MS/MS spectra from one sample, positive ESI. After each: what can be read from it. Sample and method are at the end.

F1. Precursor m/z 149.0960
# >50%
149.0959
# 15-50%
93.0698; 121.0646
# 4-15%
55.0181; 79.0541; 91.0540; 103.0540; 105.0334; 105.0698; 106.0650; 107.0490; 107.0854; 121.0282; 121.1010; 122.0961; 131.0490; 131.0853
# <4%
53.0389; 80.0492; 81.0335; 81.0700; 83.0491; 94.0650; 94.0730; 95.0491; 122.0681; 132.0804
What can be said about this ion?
Composition C10H13O+; not identified further. (p = 1.00). Elutes at 232 s.

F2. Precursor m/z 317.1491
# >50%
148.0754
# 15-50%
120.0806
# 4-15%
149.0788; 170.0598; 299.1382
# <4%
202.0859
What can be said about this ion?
Best ion formula, uncertain: C17H21N2O4+. (p = 0.81). Elutes at 232 s.

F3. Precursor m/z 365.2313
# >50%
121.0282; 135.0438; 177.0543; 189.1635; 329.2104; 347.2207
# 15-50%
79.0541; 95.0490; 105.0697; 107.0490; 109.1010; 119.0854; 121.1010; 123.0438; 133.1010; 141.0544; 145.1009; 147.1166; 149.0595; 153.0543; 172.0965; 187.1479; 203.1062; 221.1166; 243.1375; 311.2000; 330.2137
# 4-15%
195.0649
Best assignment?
Composition C21H33O5+; not identified further. (p = 1.00). Elutes at 232 s.

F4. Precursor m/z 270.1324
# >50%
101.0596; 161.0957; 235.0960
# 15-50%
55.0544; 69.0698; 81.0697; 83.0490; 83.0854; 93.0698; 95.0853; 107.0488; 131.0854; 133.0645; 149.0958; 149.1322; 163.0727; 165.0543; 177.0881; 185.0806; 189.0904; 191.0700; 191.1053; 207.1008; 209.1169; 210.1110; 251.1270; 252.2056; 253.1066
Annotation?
C13H20NO5+; most likely C13H16O5 as [M+NH4]+. No structure assigned. (p = 0.97). Elutes at 233 s.

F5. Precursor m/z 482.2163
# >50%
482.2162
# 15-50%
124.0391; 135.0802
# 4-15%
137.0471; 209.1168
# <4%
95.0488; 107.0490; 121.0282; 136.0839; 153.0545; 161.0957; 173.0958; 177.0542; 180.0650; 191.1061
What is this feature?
Precursor ion composition C27H32NO7+; no structure assigned. Elutes at 234 s.

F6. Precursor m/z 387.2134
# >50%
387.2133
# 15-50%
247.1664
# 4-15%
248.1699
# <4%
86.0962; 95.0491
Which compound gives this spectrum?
C21H32NaO5+; most likely C21H32O5 as [M+Na]+. No structure assigned. (p = 0.95). Elutes at 234 s.
Candidates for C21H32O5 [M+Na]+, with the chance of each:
Talarolutin B, CC1CC(=O)C2=C(O1)OC1(C)CCC3C(C)(C)C(O)CC(O)C3(C)C1C2 0.21
Tricycloalternarene 6a, CC(CCC(O)C(C)(C)O)C1=CCC2(C)OC3=C(CC12)C(=O)CCC3O 0.11
Tricycloalternarene E, CC(CO)CCCC(C)C1=CCC2(C)OC3=C(CC12O)C(=O)C(O)CC3 0.11
Tricycloalternarene 6b, CC(CCC(O)C(C)(C)O)C1=CCC2(C)OC3=C(CC12)C(=O)C(O)CC3 0.08
not listed 0.49

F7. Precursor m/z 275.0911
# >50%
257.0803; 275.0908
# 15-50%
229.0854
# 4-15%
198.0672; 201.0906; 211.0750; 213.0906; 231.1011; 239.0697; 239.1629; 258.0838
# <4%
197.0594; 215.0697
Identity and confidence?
Composition C15H15O5+; not identified further. Class: Benzopyrans. (p = 1.00). Elutes at 234 s.

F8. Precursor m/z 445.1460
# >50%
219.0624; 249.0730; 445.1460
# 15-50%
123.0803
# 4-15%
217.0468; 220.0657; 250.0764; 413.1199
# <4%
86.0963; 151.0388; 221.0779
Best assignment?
C21H26NaO9+; most likely C21H26O9 as [M+Na]+. No structure assigned. (p = 0.98). Elutes at 235 s.

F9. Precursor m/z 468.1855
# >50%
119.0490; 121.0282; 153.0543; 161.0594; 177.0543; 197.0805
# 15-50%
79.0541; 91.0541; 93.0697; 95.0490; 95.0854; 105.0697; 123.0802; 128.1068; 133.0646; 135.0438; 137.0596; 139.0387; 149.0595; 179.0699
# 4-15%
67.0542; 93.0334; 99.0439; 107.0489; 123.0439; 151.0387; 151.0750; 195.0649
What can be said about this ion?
C22H30NO10+; most likely C22H26O10 as [M+NH4]+. No structure assigned. (p = 0.93). Elutes at 237 s.

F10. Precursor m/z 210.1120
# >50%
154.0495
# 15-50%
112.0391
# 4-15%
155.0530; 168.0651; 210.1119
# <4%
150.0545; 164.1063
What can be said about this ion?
C11H16NO3+; most likely C11H15NO3 as [M+H]+. No structure assigned. (p = 0.87). Elutes at 239 s.

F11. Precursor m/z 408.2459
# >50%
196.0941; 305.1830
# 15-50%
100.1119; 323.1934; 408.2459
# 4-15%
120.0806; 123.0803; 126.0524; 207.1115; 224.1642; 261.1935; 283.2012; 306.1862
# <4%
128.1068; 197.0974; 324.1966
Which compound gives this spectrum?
C19H35N3NaO5+; most likely C19H35N3O5 as [M+Na]+. No structure assigned. Class: Carboxylic acids and derivatives. (p = 0.93). Elutes at 240 s.

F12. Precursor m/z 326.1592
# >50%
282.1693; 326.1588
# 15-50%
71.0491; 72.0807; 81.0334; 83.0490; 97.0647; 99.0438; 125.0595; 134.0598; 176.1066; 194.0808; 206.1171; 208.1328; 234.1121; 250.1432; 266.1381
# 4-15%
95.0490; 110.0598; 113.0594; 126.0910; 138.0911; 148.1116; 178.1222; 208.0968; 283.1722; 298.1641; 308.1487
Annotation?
C16H24NO6+; most likely C16H23NO6 as [M+H]+. No structure assigned. (p = 0.90). Elutes at 240 s.
Candidates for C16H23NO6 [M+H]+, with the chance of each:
Monocrotaline, CC1C(=O)OC2CCN3CC=C(COC(=O)C(C)(O)C1(C)O)C23 0.46
CCCC(=NCC(=O)O)C1=C(O)C(C(=O)OC)C(C)(C)CC1=O 0.09
not listed 0.45

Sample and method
Organism or sample type: Alternaria
Mass spectrometer: Q Exactive
This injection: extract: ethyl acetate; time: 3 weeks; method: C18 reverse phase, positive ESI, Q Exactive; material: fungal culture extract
Study: Chemical and Genetic Fungal Diversity
Accession: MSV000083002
